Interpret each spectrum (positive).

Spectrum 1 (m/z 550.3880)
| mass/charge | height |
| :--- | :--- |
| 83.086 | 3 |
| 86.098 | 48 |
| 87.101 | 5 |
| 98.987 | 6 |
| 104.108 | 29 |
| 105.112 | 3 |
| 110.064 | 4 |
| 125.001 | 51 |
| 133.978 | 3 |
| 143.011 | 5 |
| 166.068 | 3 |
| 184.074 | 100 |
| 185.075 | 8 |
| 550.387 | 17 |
lysophosphatidylcholine; LPC 20:1; C28H56NO7P; [M+H]+. Eluted at 3.3 min.

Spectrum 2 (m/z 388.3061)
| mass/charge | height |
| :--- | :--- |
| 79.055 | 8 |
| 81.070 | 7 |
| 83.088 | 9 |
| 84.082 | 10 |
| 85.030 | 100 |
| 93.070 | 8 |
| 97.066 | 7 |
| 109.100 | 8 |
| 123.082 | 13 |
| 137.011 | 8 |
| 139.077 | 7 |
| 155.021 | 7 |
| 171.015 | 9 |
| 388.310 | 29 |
Peaks explained: 123.082 C8H11O+, 93.070 C7H9+, 85.030 C4H5O2+, 84.082 C5H10N+. Lipid: CAR 14:0;O (C21H41NO5, [M+H]+). Eluted at 2.7 min.

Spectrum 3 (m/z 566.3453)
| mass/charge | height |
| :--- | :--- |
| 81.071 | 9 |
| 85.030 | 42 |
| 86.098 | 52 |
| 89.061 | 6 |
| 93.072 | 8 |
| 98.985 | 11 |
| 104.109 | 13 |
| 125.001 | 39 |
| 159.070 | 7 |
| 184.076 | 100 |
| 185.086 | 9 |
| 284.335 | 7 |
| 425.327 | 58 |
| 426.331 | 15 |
Ion formula C27H53NO9P+; adduct and structure open. (p = 0.95). Eluted at 3.5 min.

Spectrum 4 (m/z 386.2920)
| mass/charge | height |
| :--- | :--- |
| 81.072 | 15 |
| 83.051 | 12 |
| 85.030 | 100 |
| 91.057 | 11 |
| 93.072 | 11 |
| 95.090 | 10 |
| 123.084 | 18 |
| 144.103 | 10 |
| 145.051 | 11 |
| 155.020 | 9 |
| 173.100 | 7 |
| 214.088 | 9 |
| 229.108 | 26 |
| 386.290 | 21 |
Lipid: CAR 14:1;O (C21H39NO5, [M+H]+). Only the carbons, unsaturation and extra oxygens of the chain are known. Eluted at 2.6 min.

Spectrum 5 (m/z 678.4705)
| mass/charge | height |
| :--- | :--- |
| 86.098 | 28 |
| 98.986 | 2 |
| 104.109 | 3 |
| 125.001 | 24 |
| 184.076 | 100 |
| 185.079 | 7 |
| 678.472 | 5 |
Ion formula C35H69NO9P+; adduct and structure open. (p = 0.98). Eluted at 3.8 min.

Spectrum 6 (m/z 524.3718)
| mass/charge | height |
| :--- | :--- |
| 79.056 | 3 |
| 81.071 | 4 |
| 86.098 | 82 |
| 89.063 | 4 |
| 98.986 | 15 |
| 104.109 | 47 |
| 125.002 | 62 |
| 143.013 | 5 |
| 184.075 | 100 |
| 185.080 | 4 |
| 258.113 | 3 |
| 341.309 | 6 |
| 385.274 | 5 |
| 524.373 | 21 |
LPC 18:0, C26H54NO7P, [M+H]+; lysophosphatidylcholine by its class-specific fragments. Branching and the place of the chain on the backbone are not determined. Eluted at 3.5 min.

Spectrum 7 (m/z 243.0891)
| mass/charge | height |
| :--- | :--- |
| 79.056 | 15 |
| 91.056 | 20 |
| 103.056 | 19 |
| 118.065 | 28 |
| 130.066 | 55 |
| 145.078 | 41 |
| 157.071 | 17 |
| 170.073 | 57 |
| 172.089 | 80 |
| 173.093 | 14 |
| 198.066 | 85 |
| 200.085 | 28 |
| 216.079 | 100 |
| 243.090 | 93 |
Fragments: 216.079 C11H10N3O2+, 198.066 C11H8N3O+, 172.089 C10H10N3+, 170.073 C10H8N3+. Formula C12H10N4O2, ion [M+H]+. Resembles lumichrome (Cc1cc2nc3[nH]c(=O)[nH]c(=O)c3nc2cc1C) but not peak for peak; possibly an isomer. Eluted at 2.4 min.

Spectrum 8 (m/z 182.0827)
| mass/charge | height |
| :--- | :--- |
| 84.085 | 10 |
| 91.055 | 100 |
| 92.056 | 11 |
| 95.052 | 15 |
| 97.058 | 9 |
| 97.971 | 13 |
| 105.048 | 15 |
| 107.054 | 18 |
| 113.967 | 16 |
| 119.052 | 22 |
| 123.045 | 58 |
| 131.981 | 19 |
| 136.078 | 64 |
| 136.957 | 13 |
Ion C9H12NO3+, likely [M+H]+ of C9H11NO3; structure open. Class: Carboxylic acids and derivatives. (p = 0.90). Eluted at 0.5 min.
Structure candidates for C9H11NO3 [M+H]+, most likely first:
  Tyrosine, NC(Cc1ccc(O)cc1)C(=O)O: 21%
  3-Hydroxyphenylalanine, NC(Cc1cccc(O)c1)C(=O)O: 4%
  o-Tyrosine, NC(Cc1ccccc1O)C(=O)O: 3%
  other: 72%

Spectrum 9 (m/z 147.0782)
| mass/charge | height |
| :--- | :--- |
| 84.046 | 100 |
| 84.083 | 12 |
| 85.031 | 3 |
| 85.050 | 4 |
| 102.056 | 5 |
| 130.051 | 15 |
Neutral losses: H3N (ammonia) to 130.051. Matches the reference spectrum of Glutamine. Formula C5H10N2O3, ion [M+H]+, structure N=C(O)CCC(N)C(=O)O. Eluted at 0.3 min.

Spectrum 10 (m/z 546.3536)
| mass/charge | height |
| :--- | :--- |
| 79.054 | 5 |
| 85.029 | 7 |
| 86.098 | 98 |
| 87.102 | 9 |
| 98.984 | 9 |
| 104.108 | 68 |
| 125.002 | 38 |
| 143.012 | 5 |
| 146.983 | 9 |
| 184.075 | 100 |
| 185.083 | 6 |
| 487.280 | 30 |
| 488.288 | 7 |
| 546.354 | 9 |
Fragments: 487.280 C23H45NaO7P+, 104.108 C5H14NO+, 86.098 C5H12N+. Ion formula C26H54NNaO7P+; adduct and structure open. (p = 1.00). Eluted at 3.2 min.

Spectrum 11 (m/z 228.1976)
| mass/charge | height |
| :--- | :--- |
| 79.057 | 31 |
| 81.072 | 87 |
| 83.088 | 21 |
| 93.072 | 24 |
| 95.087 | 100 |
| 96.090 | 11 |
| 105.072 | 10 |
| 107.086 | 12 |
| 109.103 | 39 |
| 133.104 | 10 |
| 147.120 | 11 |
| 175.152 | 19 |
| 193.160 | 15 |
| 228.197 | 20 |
Peaks explained: 109.103 C8H13+, 95.087 C7H11+, 93.072 C7H9+. Ion formula C13H26NO2+; adduct and structure open. (p = 0.98). Eluted at 2.7 min.

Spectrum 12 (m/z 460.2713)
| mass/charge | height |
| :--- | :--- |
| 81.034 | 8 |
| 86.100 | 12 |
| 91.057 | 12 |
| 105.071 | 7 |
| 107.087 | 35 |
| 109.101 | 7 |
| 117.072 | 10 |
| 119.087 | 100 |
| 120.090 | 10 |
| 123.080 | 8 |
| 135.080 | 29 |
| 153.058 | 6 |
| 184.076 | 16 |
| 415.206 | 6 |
Ion formula C26H38NO6+; adduct and structure open. (p = 0.90). Eluted at 2.8 min.

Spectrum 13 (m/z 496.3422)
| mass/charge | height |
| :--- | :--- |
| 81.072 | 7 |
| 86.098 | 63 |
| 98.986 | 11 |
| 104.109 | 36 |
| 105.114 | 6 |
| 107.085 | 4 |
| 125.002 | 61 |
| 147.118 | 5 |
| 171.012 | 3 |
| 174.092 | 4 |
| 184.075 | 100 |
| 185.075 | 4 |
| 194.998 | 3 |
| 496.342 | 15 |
Fragments are those of a lysophosphatidylcholine. Mass fits LPC 16:0, C24H50NO7P, as [M+H]+. Branching and the place of the chain on the backbone are not determined. Eluted at 3.5 min.

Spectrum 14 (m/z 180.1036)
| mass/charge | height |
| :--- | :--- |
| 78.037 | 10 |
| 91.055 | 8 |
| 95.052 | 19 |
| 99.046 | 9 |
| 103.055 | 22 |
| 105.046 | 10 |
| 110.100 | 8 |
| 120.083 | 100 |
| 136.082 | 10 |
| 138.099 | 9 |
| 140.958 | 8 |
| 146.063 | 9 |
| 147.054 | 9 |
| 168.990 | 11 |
Fragment formulas: 120.083 C8H10N+, 103.055 C8H7+, 99.046 C5H7O2+. Ion C10H14NO2+, likely [M+H]+ of C10H13NO2; structure open. (p = 0.90). Eluted at 2.3 min.

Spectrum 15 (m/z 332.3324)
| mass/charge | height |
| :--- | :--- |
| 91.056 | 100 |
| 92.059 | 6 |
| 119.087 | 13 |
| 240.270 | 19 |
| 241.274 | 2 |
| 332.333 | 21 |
[M]+ of C23H42N: Benzyl-dimethyl-tetradecylammonium, CCCCCCCCCCCCCC[N+](C)(C)Cc1ccccc1, or an isomer much like it. Class: Benzene and substituted derivatives. (p = 0.97). Eluted at 3.1 min.
Structure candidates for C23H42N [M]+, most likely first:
  Benzyl-dimethyl-tetradecylammonium, CCCCCCCCCCCCCC[N+](C)(C)Cc1ccccc1: 97%
  other: 3%

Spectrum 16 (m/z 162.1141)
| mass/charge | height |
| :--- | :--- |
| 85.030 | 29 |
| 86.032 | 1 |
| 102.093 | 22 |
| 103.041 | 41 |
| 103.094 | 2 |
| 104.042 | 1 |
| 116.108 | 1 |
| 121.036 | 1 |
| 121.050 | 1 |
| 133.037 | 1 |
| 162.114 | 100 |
Fragment formulas: 103.041 C4H7O3+, 102.093 C5H12NO+, 85.030 C4H5O2+. Ion formula C7H16NO3+; adduct and structure open. (p = 1.00). Eluted at 0.3 min.

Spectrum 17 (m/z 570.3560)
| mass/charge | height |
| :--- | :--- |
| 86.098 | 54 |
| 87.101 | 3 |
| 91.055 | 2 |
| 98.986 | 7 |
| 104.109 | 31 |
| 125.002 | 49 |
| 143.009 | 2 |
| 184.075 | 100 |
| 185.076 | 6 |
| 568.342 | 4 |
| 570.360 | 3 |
Level 3: LPC 22:5 | C30H52NO7P | [M+H]+. Eluted at 3.1 min.

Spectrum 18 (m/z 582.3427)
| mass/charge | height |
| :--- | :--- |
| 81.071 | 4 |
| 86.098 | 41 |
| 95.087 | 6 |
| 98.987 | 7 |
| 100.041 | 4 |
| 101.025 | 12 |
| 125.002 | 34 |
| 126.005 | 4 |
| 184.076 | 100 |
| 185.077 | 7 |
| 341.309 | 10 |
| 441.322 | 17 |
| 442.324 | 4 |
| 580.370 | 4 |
Peaks explained: 441.322 C25H45O6+, 341.309 C21H41O3+, 101.025 C4H5O3+, 86.098 C5H12N+. Ion formula C27H53NO10P+; adduct and structure open. Class: Glycerophospholipids. (p = 0.94). Eluted at 3.3 min.

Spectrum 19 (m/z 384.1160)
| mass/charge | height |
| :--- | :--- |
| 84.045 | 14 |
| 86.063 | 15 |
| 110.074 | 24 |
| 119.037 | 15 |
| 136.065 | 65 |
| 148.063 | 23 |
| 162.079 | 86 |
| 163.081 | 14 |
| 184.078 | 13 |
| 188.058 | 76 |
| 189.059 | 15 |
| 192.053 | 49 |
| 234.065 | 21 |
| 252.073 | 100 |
C14H17N5O8, [M+H]+: S-N6-succinyladenosine or an isomer (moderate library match). O=C(O)CC(Nc1ncnc2c1ncn2C1OC(CO)C(O)C1O)C(=O)O. Eluted at 2.2 min.

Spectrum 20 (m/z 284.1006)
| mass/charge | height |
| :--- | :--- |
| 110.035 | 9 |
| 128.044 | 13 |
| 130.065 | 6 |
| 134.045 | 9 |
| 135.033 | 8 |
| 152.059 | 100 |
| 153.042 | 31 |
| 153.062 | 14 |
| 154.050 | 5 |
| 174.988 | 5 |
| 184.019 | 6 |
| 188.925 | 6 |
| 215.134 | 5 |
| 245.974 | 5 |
Peaks explained: 153.042 C5H5N4O2+, 152.059 C5H6N5O+, 134.045 C4H8NO4+, 110.035 C4H4N3O+. Ion C10H14N5O5+, likely [M+H]+ of C10H13N5O5; structure open. (p = 0.91). Eluted at 0.5 min.
Structure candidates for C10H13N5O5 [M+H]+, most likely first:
  Guanosine, Nc1nc2c(ncn2C2OC(CO)C(O)C2O)c(=O)[nH]1: 39%
  other: 61%

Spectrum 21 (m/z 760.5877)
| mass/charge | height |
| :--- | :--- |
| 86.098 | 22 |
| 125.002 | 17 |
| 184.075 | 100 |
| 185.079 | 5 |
Fragments are those of a phosphatidylcholine. Mass fits PC 34:1, C42H82NO8P, as [M+H]+. Only the total of carbons and double bonds is known. Eluted at 4.0 min.

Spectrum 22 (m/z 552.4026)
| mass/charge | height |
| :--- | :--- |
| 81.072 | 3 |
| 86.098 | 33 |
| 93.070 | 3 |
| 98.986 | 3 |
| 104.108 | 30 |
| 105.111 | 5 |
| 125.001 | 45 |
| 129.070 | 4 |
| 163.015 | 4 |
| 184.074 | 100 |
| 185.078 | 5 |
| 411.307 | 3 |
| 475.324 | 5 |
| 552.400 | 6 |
[M+H]+ of LPC 20:0, C28H58NO7P (rule-based lipid annotation). The spectrum gives chain length, not branching or attachment site. Eluted at 3.6 min.

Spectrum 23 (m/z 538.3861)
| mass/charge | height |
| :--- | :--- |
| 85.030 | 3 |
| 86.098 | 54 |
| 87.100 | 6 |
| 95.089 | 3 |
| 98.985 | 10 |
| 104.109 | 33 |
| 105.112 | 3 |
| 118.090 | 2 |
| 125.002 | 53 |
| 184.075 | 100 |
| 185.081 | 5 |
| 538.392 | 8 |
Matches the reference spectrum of LPC 19:0: C27H56NO7P, ion [M+H]+. Branching and the place of the chain on the backbone are not determined. Eluted at 3.4 min.

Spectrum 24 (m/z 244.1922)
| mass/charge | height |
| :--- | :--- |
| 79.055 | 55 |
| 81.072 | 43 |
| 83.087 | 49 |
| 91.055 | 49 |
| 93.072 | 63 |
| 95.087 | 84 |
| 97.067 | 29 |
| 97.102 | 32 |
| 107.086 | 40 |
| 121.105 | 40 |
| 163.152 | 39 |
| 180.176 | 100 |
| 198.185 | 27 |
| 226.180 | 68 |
Ion C13H26NO3+, likely [M+H]+ of C13H25NO3; structure open. (p = 0.92). Eluted at 2.5 min.
Structure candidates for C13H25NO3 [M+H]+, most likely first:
  12-formamidododecanoic acid, O=CNCCCCCCCCCCCC(=O)O: 9%
  13-amino-13-oxotridecanoic acid, NC(=O)CCCCCCCCCCCC(=O)O (in silico): 5%
  other: 86%

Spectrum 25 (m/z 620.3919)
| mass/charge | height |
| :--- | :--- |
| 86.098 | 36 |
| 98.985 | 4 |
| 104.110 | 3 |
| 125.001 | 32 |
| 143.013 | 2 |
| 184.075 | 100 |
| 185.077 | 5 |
Ion formula C31H59NO9P+; adduct and structure open. (p = 0.99). Eluted at 3.2 min.

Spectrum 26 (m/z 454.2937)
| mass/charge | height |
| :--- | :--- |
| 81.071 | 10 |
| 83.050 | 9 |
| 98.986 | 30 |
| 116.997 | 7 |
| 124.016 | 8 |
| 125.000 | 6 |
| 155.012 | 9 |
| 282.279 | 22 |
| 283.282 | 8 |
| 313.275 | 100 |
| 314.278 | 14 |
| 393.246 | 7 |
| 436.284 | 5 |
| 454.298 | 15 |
Level 3: LPE 16:0 | C21H44NO7P | [M+H]+. The spectrum gives chain length, not branching or attachment site. Eluted at 3.0 min.

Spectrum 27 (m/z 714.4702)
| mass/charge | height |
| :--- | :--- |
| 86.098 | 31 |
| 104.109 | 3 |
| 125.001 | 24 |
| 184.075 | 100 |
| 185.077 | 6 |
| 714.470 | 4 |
Fragment formulas: 184.075 C5H15NO4P+, 86.098 C5H12N+. Ion formula C38H69NO9P+; adduct and structure open. (p = 0.90). Eluted at 3.9 min.

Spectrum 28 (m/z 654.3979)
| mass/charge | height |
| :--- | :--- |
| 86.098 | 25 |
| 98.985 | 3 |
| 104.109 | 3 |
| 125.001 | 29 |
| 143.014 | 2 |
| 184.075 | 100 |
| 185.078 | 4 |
Ion formula C31H61NO11P+; adduct and structure open. This ion alone may not settle the call. (p = 0.96). Eluted at 2.9 min.

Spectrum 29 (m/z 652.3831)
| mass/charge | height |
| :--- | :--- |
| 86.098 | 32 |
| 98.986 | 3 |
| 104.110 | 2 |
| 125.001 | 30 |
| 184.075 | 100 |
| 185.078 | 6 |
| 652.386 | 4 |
Best ion formula, uncertain: C31H59NO11P+. Eluted at 3.0 min.

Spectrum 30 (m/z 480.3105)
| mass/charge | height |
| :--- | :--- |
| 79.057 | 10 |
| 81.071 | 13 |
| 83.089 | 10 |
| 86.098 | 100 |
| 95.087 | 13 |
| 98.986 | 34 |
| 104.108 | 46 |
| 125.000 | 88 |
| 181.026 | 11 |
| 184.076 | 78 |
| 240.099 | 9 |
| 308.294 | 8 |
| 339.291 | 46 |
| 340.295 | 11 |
Peaks explained: 339.291 C21H39O3+, 104.108 C5H14NO+, 98.986 H4O4P+, 95.087 C7H11+, 86.098 C5H12N+, 81.071 C6H9+. Ion formula C23H47NO7P+; adduct and structure open. (p = 1.00). Eluted at 3.1 min.

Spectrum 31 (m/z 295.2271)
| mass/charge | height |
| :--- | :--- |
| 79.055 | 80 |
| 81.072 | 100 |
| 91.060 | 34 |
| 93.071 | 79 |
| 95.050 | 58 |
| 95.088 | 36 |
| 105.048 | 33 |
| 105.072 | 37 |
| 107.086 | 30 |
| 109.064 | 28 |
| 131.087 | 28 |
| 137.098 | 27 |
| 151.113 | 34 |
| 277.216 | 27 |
Assigned ions: 105.072 C8H9+, 95.088 C7H11+, 95.050 C6H7O+, 93.071 C7H9+, 81.072 C6H9+, 79.055 C6H7+. Ion formula C18H31O3+; adduct and structure open. (p = 0.98). Eluted at 2.7 min.

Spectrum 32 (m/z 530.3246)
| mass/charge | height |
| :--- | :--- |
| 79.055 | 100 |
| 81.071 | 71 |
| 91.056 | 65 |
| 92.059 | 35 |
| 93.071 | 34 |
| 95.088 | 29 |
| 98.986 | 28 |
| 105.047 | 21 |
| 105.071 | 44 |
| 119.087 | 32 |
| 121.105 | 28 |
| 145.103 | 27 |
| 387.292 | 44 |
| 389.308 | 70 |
Ion formula C27H49NO7P+; adduct and structure open. (p = 0.99). Eluted at 3.1 min.

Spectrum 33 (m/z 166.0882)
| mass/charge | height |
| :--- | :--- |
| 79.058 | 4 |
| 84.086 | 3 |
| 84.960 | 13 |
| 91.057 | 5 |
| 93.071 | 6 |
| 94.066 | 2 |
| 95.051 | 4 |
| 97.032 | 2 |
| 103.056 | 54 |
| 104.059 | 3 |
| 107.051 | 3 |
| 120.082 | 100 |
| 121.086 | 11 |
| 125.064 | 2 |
Losses: CH2O2 (formic acid (or H2O + CO)) to 120.082, C2H5NO2 (glycine) to 91.057. Marker ions: 120.082 phenylalanine immonium, 91.057 benzyl/tropylium. Phenylalanine, C9H11NO2, [M+H]+, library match (level 2). SMILES NC(Cc1ccccc1)C(=O)O. Eluted at 0.7 min.

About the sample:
Organism or sample type: Mus musculus
Mass spectrometer: maXis
Preparation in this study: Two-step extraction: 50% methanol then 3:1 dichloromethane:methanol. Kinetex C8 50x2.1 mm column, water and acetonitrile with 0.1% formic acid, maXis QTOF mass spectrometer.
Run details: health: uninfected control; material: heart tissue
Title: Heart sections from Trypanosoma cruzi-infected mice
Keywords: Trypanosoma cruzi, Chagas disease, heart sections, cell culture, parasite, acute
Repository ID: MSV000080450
